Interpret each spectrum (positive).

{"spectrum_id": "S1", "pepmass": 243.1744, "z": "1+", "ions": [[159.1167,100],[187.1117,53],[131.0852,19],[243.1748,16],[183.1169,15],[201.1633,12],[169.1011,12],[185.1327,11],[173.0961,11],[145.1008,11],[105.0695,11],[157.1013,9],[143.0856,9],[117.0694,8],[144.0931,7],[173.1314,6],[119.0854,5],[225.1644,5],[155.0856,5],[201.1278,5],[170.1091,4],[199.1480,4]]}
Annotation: Composition C17H23O+; not identified further. Estimated probability 1.00. It comes off at 656 s.
Peak formulas, by exact mass: 243.1748 = precursor; 201.1633 = C15H21+ loss of C2H2O; 199.1480 = C15H19+ loss of C2H4O; 187.1117 = C13H15O+ loss of C4H8; 185.1327 = C14H17+ loss of C3H6O; 183.1169 = C14H15+ loss of C3H8O; 173.1314 = C13H17+ loss of C4H6O; 173.0961 = C12H13O+ loss of C5H10; 169.1011 = C13H13+ loss of C4H10O; 159.1167 = C12H15+ loss of C5H8O; 157.1013 = C12H13+ loss of C5H10O; 155.0856 = C12H11+ loss of C5H12O; 145.1008 = C11H13+ loss of C6H10O; 143.0856 = C11H11+ loss of C6H12O; 131.0852 = C10H11+ loss of C7H12O; 119.0854 = C9H11+ loss of C8H12O; 117.0694 = C9H9+ loss of C8H14O; 105.0695 = C8H9+ loss of C9H14O

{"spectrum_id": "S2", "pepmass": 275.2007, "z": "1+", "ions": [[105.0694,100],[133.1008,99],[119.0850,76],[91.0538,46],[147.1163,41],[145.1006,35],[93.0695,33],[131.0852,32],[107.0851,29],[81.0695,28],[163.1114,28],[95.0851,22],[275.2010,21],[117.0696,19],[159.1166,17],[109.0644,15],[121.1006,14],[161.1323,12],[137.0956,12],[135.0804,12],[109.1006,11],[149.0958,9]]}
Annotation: Composition C18H27O2+; not identified further. Estimated probability 1.00. It comes off at 691 s.
Peak formulas, by exact mass: 275.2010 = precursor; 163.1114 = C11H15O+ loss of C7H12O; 161.1323 = C12H17+ loss of C6H10O2; 159.1166 = C12H15+ loss of C6H12O2; 149.0958 = C10H13O+ loss of C8H14O; 147.1163 = C11H15+ loss of C7H12O2; 145.1006 = C11H13+ loss of C7H14O2; 137.0956 = C9H13O+ loss of C9H14O; 135.0804 = C9H11O+ loss of C9H16O; 133.1008 = C10H13+ loss of C8H14O2; 131.0852 = C10H11+ loss of C8H16O2; 121.1006 = C9H13+ loss of C9H14O2; 119.0850 = C9H11+ loss of C9H16O2; 117.0696 = C9H9+ loss of C9H18O2; 109.1006 = C8H13+ loss of C10H14O2; 109.0644 = C7H9O+ loss of C11H18O; 107.0851 = C8H11+ loss of C10H16O2; 105.0694 = C8H9+ loss of C10H18O2; 95.0851 = C7H11+ loss of C11H16O2; 93.0695 = C7H9+ loss of C11H18O2; 91.0538 = C7H7+ loss of C11H20O2; 81.0695 = C6H9+ loss of C12H18O2

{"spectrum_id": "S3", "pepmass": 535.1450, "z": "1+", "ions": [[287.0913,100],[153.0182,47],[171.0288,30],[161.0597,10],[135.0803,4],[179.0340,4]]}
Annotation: Composition C25H27O13+; not identified further. Estimated probability 1.00. It comes off at 686 s.
Peak formulas, by exact mass: 287.0913 = C16H15O5+; 171.0288 = C7H7O5+; 161.0597 = C10H9O2+; 153.0182 = C7H5O4+

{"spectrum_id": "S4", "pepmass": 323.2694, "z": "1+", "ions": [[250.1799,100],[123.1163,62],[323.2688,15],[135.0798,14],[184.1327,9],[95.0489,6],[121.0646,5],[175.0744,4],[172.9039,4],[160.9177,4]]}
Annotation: C19H35N2O2+; most likely C19H34N2O2 as [M+H]+. No structure assigned. Estimated probability 0.94. It comes off at 684 s.
Candidates for C19H34N2O2 [M+H]+, with the chance of each: 0.26 CCC(C)Cc1c(C)c(O)n(C2CC(C)(C)NC(C)(C)C2)c1O; 0.13 CCCCCCC1CC(=O)N(C2CC(C)(C)NC(C)(C)C2)C1=O (in silico); 0.04 CCC(C)C1C(=O)N(C2CC(C)(C)NC(C)(C)C2)C(=O)C1(C)C; 0.57 not listed
Peak formulas, by exact mass: 323.2688 = precursor; 250.1799 = C15H24NO2+ loss of C4H11N; 184.1327 = C10H18NO2+ loss of C9H17N; 175.0744 = C11H11O2+ loss of C8H24N2; 135.0798 = C9H11O+ loss of C10H24N2O; 123.1163 = C9H15+; 121.0646 = C8H9O+; 95.0489 = C6H7O+

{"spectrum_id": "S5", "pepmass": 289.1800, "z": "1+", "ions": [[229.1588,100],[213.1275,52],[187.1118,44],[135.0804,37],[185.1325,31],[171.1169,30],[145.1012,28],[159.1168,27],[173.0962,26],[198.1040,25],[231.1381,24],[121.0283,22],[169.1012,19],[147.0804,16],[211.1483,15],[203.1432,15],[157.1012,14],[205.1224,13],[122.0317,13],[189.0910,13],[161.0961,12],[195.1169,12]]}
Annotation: Composition C18H25O3+; not identified further. Estimated probability 1.00. It comes off at 655 s.
Peak formulas, by exact mass: 231.1381 = C15H19O2+ loss of C3H6O; 229.1588 = C16H21O+ loss of C2H4O2; 213.1275 = C15H17O+ loss of C3H8O2; 211.1483 = C16H19+ loss of C2H6O3; 205.1224 = C13H17O2+ loss of C5H8O; 203.1432 = C14H19O+ loss of C4H6O2; 198.1040 = C14H14O+•; 195.1169 = C15H15+ loss of C3H10O3; 189.0910 = C12H13O2+ loss of C6H12O; 187.1118 = C13H15O+ loss of C5H10O2; 185.1325 = C14H17+ loss of C4H8O3; 173.0962 = C12H13O+ loss of C6H12O2; 171.1169 = C13H15+ loss of C5H10O3; 169.1012 = C13H13+ loss of C5H12O3; 161.0961 = C11H13O+ loss of C7H12O2; 159.1168 = C12H15+ loss of C6H10O3; 157.1012 = C12H13+ loss of C6H12O3; 147.0804 = C10H11O+ loss of C8H14O2; 145.1012 = C11H13+ loss of C7H12O3; 135.0804 = C9H11O+ loss of C9H14O2; 121.0283 = C7H5O2+ loss of C11H20O

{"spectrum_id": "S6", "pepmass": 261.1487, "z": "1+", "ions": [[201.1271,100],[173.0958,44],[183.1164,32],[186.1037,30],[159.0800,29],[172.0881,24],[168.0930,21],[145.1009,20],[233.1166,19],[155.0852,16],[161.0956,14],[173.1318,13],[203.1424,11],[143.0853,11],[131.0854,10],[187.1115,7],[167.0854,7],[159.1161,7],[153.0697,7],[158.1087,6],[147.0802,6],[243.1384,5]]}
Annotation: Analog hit: 3-(2,2-dimethyl(2H-3,4,5,6-tetrahydropyran-4-yl))-3-(4-methylphenyl)propanoic acid | Cc1ccc(C(CC(=O)O)C2CCOC(C)(C)C2)cc1 | [M+H-H2O]+ | delta +1.9793 | +O -CH2. 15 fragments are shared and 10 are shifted. That gives C16H21O3+. The link is tentative. It comes off at 640 s.
Peak formulas, by exact mass: 201.1271 = C14H17O+ loss of C2H4O2; 187.1115 = C13H15O+ loss of C3H6O2; 186.1037 = C13H14O+•; 183.1164 = C14H15+ loss of C2H6O3; 173.1318 = C13H17+ loss of C3H4O3; 173.0958 = C12H13O+ loss of C4H8O2; 172.0881 = C12H12O+•; 167.0854 = C13H11+ loss of C3H10O3; 161.0956 = C11H13O+ loss of C5H8O2; 159.1161 = C12H15+ loss of C4H6O3; 159.0800 = C11H11O+ loss of C5H10O2; 155.0852 = C12H11+ loss of C4H10O3; 147.0802 = C10H11O+ loss of C6H10O2; 145.1009 = C11H13+ loss of C5H8O3; 143.0853 = C11H11+ loss of C5H10O3; 131.0854 = C10H11+ loss of C6H10O3

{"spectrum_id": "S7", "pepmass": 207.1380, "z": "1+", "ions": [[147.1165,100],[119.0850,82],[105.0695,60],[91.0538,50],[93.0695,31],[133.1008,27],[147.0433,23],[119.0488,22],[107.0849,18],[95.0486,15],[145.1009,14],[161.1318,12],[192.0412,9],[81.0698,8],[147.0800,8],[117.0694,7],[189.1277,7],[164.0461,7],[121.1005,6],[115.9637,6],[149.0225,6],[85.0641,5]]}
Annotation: Composition C13H19O2+; not identified further. Estimated probability 1.00. It comes off at 634 s.
Peak formulas, by exact mass: 189.1277 = C13H17O+ loss of H2O; 161.1318 = C12H17+ loss of CH2O2; 147.1165 = C11H15+ loss of C2H4O2; 147.0800 = C10H11O+ loss of C3H8O; 145.1009 = C11H13+ loss of C2H6O2; 133.1008 = C10H13+ loss of C3H6O2; 121.1005 = C9H13+ loss of C4H6O2; 119.0850 = C9H11+ loss of C4H8O2; 119.0488 = C8H7O+ loss of C5H12O; 117.0694 = C9H9+ loss of C4H10O2; 107.0849 = C8H11+ loss of C5H8O2; 105.0695 = C8H9+ loss of C5H10O2; 95.0486 = C6H7O+ loss of C7H12O; 93.0695 = C7H9+ loss of C6H10O2; 91.0538 = C7H7+ loss of C6H12O2; 85.0641 = C5H9O+ loss of C8H10O; 81.0698 = C6H9+ loss of C7H10O2

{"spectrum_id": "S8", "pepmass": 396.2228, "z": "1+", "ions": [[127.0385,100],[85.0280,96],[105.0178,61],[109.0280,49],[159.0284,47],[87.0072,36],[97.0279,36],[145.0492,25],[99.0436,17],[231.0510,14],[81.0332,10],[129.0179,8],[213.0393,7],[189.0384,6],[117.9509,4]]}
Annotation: C17H34NO9+; most likely C17H30O9 as [M+NH4]+. No structure assigned. Estimated probability 1.00. It comes off at 685 s.
Candidates for C17H30O9 [M+NH4]+, with the chance of each: 0.17 CCCCCCCCOC1OC(COC(=O)CC(=O)O)C(O)C(O)C1O (in silico); 0.83 not listed
Peak formulas, by exact mass: 213.0393 = C9H9O6+ loss of C8H25NO3; 189.0384 = C7H9O6+; 159.0284 = C6H7O5+; 145.0492 = C6H9O4+; 129.0179 = C5H5O4+; 127.0385 = C6H7O3+; 109.0280 = C6H5O2+; 105.0178 = C3H5O4+; 99.0436 = C5H7O2+; 97.0279 = C5H5O2+; 87.0072 = C3H3O3+; 85.0280 = C4H5O2+; 81.0332 = C5H5O+

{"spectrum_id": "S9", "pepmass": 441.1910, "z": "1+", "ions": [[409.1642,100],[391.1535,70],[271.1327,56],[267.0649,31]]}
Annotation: C25H29O7+; most likely C25H28O7 as [M+H]+. No structure assigned. Estimated probability 0.90. It comes off at 643 s.
Peak formulas, by exact mass: 409.1642 = C24H25O6+ loss of CH4O; 391.1535 = C24H23O5+ loss of CH6O2; 271.1327 = C17H19O3+ loss of C8H10O4; 267.0649 = C16H11O4+ loss of C9H18O3

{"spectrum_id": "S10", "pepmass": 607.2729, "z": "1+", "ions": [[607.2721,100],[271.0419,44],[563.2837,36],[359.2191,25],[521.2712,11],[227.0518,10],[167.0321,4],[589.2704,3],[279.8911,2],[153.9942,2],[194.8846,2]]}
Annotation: C29H44NaO12+; most likely C29H44O12 as [M+Na]+. No structure assigned. Estimated probability 0.99. It comes off at 650 s.
Peak formulas, by exact mass: 607.2721 = precursor; 521.2712 = C26H42NaO9+ loss of C3H2O3; 359.2191 = C20H32NaO4+; 271.0419 = C9H12NaO8+; 227.0518 = C8H12NaO6+

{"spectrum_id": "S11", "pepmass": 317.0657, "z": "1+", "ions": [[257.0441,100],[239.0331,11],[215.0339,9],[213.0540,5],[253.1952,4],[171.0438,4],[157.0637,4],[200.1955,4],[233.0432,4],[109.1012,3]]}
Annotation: Composition C16H13O7+; not identified further. Estimated probability 0.99. It comes off at 647 s.
Peak formulas, by exact mass: 257.0441 = C14H9O5+ loss of C2H4O2; 215.0339 = C12H7O4+ loss of C4H6O3; 213.0540 = C13H9O3+ loss of C3H4O4; 171.0438 = C11H7O2+ loss of C5H6O5; 157.0637 = C11H9O+ loss of C5H4O6

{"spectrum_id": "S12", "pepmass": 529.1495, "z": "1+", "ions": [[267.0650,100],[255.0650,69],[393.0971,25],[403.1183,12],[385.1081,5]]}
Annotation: C30H25O9+; most likely C30H24O9 as [M+H]+. No structure assigned. Estimated probability 0.96. It comes off at 694 s.
Candidates for C30H24O9 [M+H]+, with the chance of each: 0.26 Mahuannin D, Oc1ccc(C2Oc3c(c(O)cc4c3C3CC(c5ccc(O)cc5)(Oc5cc(O)cc(O)c53)O4)CC2O)cc1; 0.06 Oc1ccc(C2Oc3c(cc(O)c4c3C3CC(c5ccc(O)cc5)(Oc5cc(O)cc(O)c53)O4)CC2O)cc1 (in silico); 0.68 not listed
Peak formulas, by exact mass: 267.0650 = C16H11O4+; 255.0650 = C15H11O4+

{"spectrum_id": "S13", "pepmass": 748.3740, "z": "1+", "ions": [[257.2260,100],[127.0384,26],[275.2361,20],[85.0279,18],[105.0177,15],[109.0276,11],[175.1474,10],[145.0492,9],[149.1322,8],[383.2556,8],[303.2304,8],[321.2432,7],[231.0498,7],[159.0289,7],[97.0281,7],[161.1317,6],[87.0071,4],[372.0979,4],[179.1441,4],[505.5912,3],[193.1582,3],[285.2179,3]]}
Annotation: C35H58NO16+; most likely C35H54O16 as [M+NH4]+. No structure assigned. Estimated probability 0.98. It comes off at 643 s.
Peak formulas, by exact mass: 303.2304 = C20H31O2+; 275.2361 = C19H31O+; 257.2260 = C19H29+; 231.0498 = C9H11O7+; 175.1474 = C13H19+; 161.1317 = C12H17+; 159.0289 = C6H7O5+; 149.1322 = C11H17+; 145.0492 = C6H9O4+; 127.0384 = C6H7O3+; 109.0276 = C6H5O2+; 105.0177 = C3H5O4+; 97.0281 = C5H5O2+; 87.0071 = C3H3O3+; 85.0279 = C4H5O2+

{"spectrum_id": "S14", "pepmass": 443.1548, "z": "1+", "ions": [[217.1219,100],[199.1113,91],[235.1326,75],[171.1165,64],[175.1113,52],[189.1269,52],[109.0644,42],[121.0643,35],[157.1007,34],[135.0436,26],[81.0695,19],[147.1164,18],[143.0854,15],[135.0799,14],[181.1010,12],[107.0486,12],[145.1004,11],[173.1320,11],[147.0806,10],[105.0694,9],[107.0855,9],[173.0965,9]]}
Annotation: C20H27O11+ fits the precursor and fragments; [M+H]+ of C20H26O11. Structure not assigned. It comes off at 632 s.
Peak formulas, by exact mass: 235.1326 = C14H19O3+; 217.1219 = C14H17O2+; 199.1113 = C14H15O+; 189.1269 = C13H17O+; 181.1010 = C14H13+; 175.1113 = C12H15O+; 173.1320 = C13H17+; 171.1165 = C13H15+; 157.1007 = C12H13+; 147.1164 = C11H15+; 147.0806 = C10H11O+; 145.1004 = C11H13+; 143.0854 = C11H11+; 135.0799 = C9H11O+; 135.0436 = C8H7O2+; 121.0643 = C8H9O+; 109.0644 = C7H9O+; 107.0855 = C8H11+; 107.0486 = C7H7O+; 105.0694 = C8H9+; 81.0695 = C6H9+

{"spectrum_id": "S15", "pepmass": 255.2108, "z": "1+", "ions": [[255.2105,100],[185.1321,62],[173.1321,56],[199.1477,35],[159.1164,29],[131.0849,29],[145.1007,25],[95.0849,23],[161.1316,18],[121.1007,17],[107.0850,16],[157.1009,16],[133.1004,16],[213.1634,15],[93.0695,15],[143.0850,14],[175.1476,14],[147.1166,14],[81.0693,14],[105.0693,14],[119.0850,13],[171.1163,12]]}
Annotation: Composition C19H27+; not identified further. Estimated probability 1.00. It comes off at 650 s.
Peak formulas, by exact mass: 255.2105 = precursor; 213.1634 = C16H21+ loss of C3H6; 199.1477 = C15H19+ loss of C4H8; 185.1321 = C14H17+ loss of C5H10; 175.1476 = C13H19+ loss of C6H8; 173.1321 = C13H17+ loss of C6H10; 171.1163 = C13H15+ loss of C6H12; 161.1316 = C12H17+ loss of C7H10; 159.1164 = C12H15+ loss of C7H12; 157.1009 = C12H13+ loss of C7H14; 147.1166 = C11H15+ loss of C8H12; 145.1007 = C11H13+ loss of C8H14; 143.0850 = C11H11+ loss of C8H16; 133.1004 = C10H13+ loss of C9H14; 131.0849 = C10H11+ loss of C9H16; 121.1007 = C9H13+ loss of C10H14; 119.0850 = C9H11+ loss of C10H16; 107.0850 = C8H11+ loss of C11H16; 105.0693 = C8H9+ loss of C11H18; 95.0849 = C7H11+ loss of C12H16; 93.0695 = C7H9+ loss of C12H18; 81.0693 = C6H9+ loss of C13H18

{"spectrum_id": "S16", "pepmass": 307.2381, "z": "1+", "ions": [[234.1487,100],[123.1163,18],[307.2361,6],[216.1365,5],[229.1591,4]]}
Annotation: Composition C18H31N2O2+; not identified further. Estimated probability 0.99. It comes off at 663 s.
Candidates for C18H30N2O2 [M+H]+, with the chance of each: 0.23 CC1CCC2C(=O)N(C3CC(C)(C)NC(C)(C)C3)C(=O)C2C1; 0.06 CC1CCCc2c1c(O)n(C1CC(C)(C)NC(C)(C)C1)c2O; 0.71 not listed
Peak formulas, by exact mass: 307.2361 = precursor; 234.1487 = C14H20NO2+ loss of C4H11N; 123.1163 = C9H15+ loss of C9H16N2O2

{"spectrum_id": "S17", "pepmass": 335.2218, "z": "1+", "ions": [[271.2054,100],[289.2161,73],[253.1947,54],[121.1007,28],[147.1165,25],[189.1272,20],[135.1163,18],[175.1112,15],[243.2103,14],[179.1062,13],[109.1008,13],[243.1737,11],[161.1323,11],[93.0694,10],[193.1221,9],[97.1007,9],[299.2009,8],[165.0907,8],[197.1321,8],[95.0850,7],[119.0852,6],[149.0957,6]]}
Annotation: C20H31O4+; most likely C20H30O4 as [M+H]+. No structure assigned. Estimated probability 0.91. It comes off at 633 s.
Candidates for C20H30O4 [M+H]+, with the chance of each: 0.11 C=CC1(C)CC(O)C2(CCC3C(C)(C(=O)O)CCCC3(C)C2=O)C1; 0.05 8alpha-8-Hydroxy-12-oxo-13-abieten-18-oic acid, CC(C)C1=CC2(O)CCC3C(C)(C(=O)O)CCCC3(C)C2CC1=O; 0.04 CC1C(=O)C23CCC4C(C)(C(=O)O)CCCC4(C)C2(O)CCC1C3; 0.80 not listed
Peak formulas, by exact mass: 289.2161 = C19H29O2+ loss of CH2O2; 271.2054 = C19H27O+ loss of CH2O2 + H2O; 253.1947 = C19H25+ loss of CH6O4; 243.2103 = C18H27+ loss of C2H4O4; 243.1737 = C17H23O+ loss of C3H8O3; 193.1221 = C12H17O2+ loss of C8H14O2; 189.1272 = C13H17O+ loss of C7H14O3; 179.1062 = C11H15O2+ loss of C9H16O2; 175.1112 = C12H15O+ loss of C8H16O3; 165.0907 = C10H13O2+ loss of C10H18O2; 161.1323 = C12H17+ loss of C8H14O4; 149.0957 = C10H13O+ loss of C10H18O3; 147.1165 = C11H15+ loss of C9H16O4; 135.1163 = C10H15+; 121.1007 = C9H13+; 119.0852 = C9H11+; 109.1008 = C8H13+; 97.1007 = C7H13+; 95.0850 = C7H11+; 93.0694 = C7H9+

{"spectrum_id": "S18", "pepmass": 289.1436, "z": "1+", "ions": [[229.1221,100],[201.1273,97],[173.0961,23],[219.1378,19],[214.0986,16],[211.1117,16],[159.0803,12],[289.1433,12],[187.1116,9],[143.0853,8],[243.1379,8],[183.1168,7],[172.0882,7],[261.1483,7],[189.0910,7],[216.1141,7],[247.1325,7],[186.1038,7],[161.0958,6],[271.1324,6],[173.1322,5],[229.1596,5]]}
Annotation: Composition C17H21O4+; not identified further. Estimated probability 1.00. It comes off at 640 s.
Peak formulas, by exact mass: 289.1433 = precursor; 271.1324 = C17H19O3+ loss of H2O; 261.1483 = C16H21O3+ loss of CO; 247.1325 = C15H19O3+ loss of C2H2O; 243.1379 = C16H19O2+ loss of CH2O2; 229.1221 = C15H17O2+ loss of C2H4O2; 219.1378 = C14H19O2+ loss of C3H2O2; 214.0986 = C14H14O2+•; 211.1117 = C15H15O+ loss of C2H6O3; 201.1273 = C14H17O+ loss of C3H4O3; 189.0910 = C12H13O2+ loss of C5H8O2; 187.1116 = C13H15O+ loss of C4H6O3; 183.1168 = C14H15+ loss of C3H6O4; 173.1322 = C13H17+ loss of C4H4O4; 173.0961 = C12H13O+ loss of C5H8O3; 161.0958 = C11H13O+ loss of C6H8O3; 159.0803 = C11H11O+ loss of C6H10O3; 143.0853 = C11H11+ loss of C6H10O4

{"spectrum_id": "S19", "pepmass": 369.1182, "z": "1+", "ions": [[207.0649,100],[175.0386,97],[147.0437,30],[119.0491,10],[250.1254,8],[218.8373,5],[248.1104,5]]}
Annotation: Composition C17H21O9+; not identified further. Class: Cinnamic acids and derivatives. Estimated probability 1.00. It comes off at 642 s.
Peak formulas, by exact mass: 207.0649 = C11H11O4+ loss of C6H10O5; 175.0386 = C10H7O3+ loss of C7H14O6; 147.0437 = C9H7O2+; 119.0491 = C8H7O+

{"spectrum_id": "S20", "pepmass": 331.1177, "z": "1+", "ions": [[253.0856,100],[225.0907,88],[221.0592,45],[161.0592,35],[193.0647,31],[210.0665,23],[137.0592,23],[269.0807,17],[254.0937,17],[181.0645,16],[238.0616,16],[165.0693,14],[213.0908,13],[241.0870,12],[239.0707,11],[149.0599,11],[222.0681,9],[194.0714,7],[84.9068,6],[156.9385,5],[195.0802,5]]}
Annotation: C18H19O6+; most likely C18H18O6 as [M+H]+. No structure assigned. Estimated probability 0.95. It comes off at 665 s.
Candidates for C18H18O6 [M+H]+, with the chance of each: 0.34 Ficusal, COc1cc(C2Oc3c(OC)cc(C=O)cc3C2CO)ccc1O; 0.05 COc1cc(O)cc(C2Oc3c(OC)cc(C=O)cc3C2CO)c1; 0.05 3,4-bis(4-hydroxy-3-methoxyphenyl)oxolan-2-one, COc1cc(C2COC(=O)C2c2ccc(O)c(OC)c2)ccc1O; 0.56 not listed
Peak formulas, by exact mass: 269.0807 = C16H13O4+ loss of C2H6O2; 254.0937 = C16H14O3+•; 253.0856 = C16H13O3+ loss of C2H6O3; 238.0616 = C15H10O3+•; 225.0907 = C15H13O2+ loss of C3H6O4; 221.0592 = C15H9O2+ loss of C3H10O4; 213.0908 = C14H13O2+ loss of C4H6O4; 210.0665 = C14H10O2+•; 195.0802 = C14H11O+ loss of C4H8O5; 193.0647 = C14H9O+ loss of C4H10O5; 181.0645 = C13H9O+ loss of C5H10O5; 165.0693 = C13H9+ loss of C5H10O6; 161.0592 = C10H9O2+ loss of C8H10O4; 149.0599 = C9H9O2+ loss of C9H10O4; 137.0592 = C8H9O2+ loss of C10H10O4

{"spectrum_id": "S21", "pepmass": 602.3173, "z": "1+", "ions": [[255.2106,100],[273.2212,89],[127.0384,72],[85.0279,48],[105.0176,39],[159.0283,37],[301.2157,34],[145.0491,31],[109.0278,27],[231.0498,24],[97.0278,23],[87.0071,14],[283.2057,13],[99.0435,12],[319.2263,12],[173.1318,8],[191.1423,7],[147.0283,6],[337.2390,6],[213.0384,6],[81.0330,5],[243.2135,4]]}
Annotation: C29H48NO12+; most likely C29H44O12 as [M+NH4]+. No structure assigned. Estimated probability 0.99. It comes off at 650 s.
Peak formulas, by exact mass: 319.2263 = C20H31O3+; 301.2157 = C20H29O2+; 273.2212 = C19H29O+; 255.2106 = C19H27+; 231.0498 = C9H11O7+; 213.0384 = C9H9O6+; 191.1423 = C13H19O+; 173.1318 = C13H17+; 159.0283 = C6H7O5+; 147.0283 = C5H7O5+; 145.0491 = C6H9O4+; 127.0384 = C6H7O3+; 109.0278 = C6H5O2+; 105.0176 = C3H5O4+; 99.0435 = C5H7O2+; 97.0278 = C5H5O2+; 87.0071 = C3H3O3+; 85.0279 = C4H5O2+; 81.0330 = C5H5O+

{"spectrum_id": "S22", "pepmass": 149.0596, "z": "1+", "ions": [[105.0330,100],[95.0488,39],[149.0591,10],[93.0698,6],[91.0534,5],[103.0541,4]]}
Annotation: C9H9O2+; most likely C9H8O2 as [M+H]+. No structure assigned. Estimated probability 0.98. It comes off at 657 s.
Candidates for C9H8O2 [M+H]+, with the chance of each: 0.47 Cinnamic acid, O=C(O)C=Cc1ccccc1; 0.11 Vinyl benzoate, C=COC(=O)c1ccccc1; 0.42 not listed
Peak formulas, by exact mass: 149.0591 = precursor; 105.0330 = C7H5O+ loss of C2H4O; 103.0541 = C8H7+ loss of CH2O2; 95.0488 = C6H7O+ loss of C3H2O; 93.0698 = C7H9+ loss of C2O2; 91.0534 = C7H7+ loss of C2H2O2

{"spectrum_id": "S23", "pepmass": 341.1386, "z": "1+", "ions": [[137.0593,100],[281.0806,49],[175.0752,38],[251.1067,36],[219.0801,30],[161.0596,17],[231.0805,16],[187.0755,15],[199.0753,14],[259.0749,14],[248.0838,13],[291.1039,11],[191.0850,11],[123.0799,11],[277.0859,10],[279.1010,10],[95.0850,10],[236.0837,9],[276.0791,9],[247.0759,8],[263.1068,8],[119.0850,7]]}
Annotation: Composition C20H21O5+; not identified further. Estimated probability 1.00. It comes off at 639 s.
Candidates for C20H22O6 [M+H-H2O]+, with the chance of each: 0.09 Dehydrodiconiferyl alcohol, COc1cc(C2Oc3c(OC)cc(C=CCO)cc3C2CO)ccc1O; 0.03 COc1cc(C2Oc3cc(C=CCO)cc(OC)c3C2CO)ccc1O; 0.88 not listed
Peak formulas, by exact mass: 281.0806 = C17H13O4+ loss of C3H8O; 279.1010 = C18H15O3+ loss of C2H6O2; 277.0859 = C18H13O3+ loss of C2H8O2; 259.0749 = C18H11O2+ loss of C2H10O3; 251.1067 = C17H15O2+ loss of C3H6O3; 231.0805 = C17H11O+ loss of C3H10O4; 219.0801 = C16H11O+ loss of C4H10O4; 199.0753 = C13H11O2+ loss of C7H10O3; 191.0850 = C15H11+ loss of C5H10O5; 187.0755 = C12H11O2+ loss of C8H10O3; 175.0752 = C11H11O2+ loss of C9H10O3; 161.0596 = C10H9O2+ loss of C10H12O3; 137.0593 = C8H9O2+; 123.0799 = C8H11O+; 119.0850 = C9H11+; 95.0850 = C7H11+

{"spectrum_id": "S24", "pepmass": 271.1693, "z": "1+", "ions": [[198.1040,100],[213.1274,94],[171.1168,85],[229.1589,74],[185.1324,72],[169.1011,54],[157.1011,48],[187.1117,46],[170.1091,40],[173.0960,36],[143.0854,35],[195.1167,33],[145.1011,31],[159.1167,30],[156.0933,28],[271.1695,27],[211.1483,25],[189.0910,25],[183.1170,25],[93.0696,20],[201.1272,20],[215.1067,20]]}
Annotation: Composition C18H23O2+; not identified further. Estimated probability 0.99. It comes off at 655 s.
Peak formulas, by exact mass: 271.1695 = precursor; 229.1589 = C16H21O+ loss of C2H2O; 215.1067 = C14H15O2+ loss of C4H8; 213.1274 = C15H17O+ loss of C3H6O; 211.1483 = C16H19+ loss of C2H4O2; 201.1272 = C14H17O+ loss of C4H6O; 198.1040 = C14H14O+•; 195.1167 = C15H15+ loss of C3H8O2; 189.0910 = C12H13O2+ loss of C6H10; 187.1117 = C13H15O+ loss of C5H8O; 185.1324 = C14H17+ loss of C4H6O2; 183.1170 = C14H15+ loss of C4H8O2; 173.0960 = C12H13O+ loss of C6H10O; 171.1168 = C13H15+ loss of C5H8O2; 170.1091 = C13H14+•; 169.1011 = C13H13+ loss of C5H10O2; 159.1167 = C12H15+ loss of C6H8O2; 157.1011 = C12H13+ loss of C6H10O2; 156.0933 = C12H12+•; 145.1011 = C11H13+ loss of C7H10O2; 143.0854 = C11H11+ loss of C7H12O2; 93.0696 = C7H9+ loss of C11H14O2

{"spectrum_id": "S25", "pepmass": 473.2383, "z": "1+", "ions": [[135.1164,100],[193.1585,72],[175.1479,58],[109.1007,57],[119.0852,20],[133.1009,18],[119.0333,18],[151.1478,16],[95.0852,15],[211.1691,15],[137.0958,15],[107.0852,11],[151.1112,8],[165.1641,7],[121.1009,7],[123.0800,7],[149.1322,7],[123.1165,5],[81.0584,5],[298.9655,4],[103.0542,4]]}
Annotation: Composition C23H37O10+; not identified further. Estimated probability 0.99. It comes off at 657 s.
Peak formulas, by exact mass: 211.1691 = C13H23O2+; 193.1585 = C13H21O+; 175.1479 = C13H19+; 165.1641 = C12H21+; 151.1478 = C11H19+; 151.1112 = C10H15O+; 149.1322 = C11H17+; 137.0958 = C9H13O+; 135.1164 = C10H15+; 133.1009 = C10H13+; 123.1165 = C9H15+; 123.0800 = C8H11O+; 121.1009 = C9H13+; 119.0852 = C9H11+; 119.0333 = C4H7O4+; 109.1007 = C8H13+; 107.0852 = C8H11+; 103.0542 = C8H7+; 95.0852 = C7H11+

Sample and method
Sample origin: Sorghum bicolor
Mass spectrometer: Orbitrap Fusion
Material: root
Method: HSS T3 reversed-phase LC, positive ESI, Orbitrap Fusion
Strain: accession PI56
Project: Sorghum Root Metabolomics
Keywords: Sorghum, root, plant
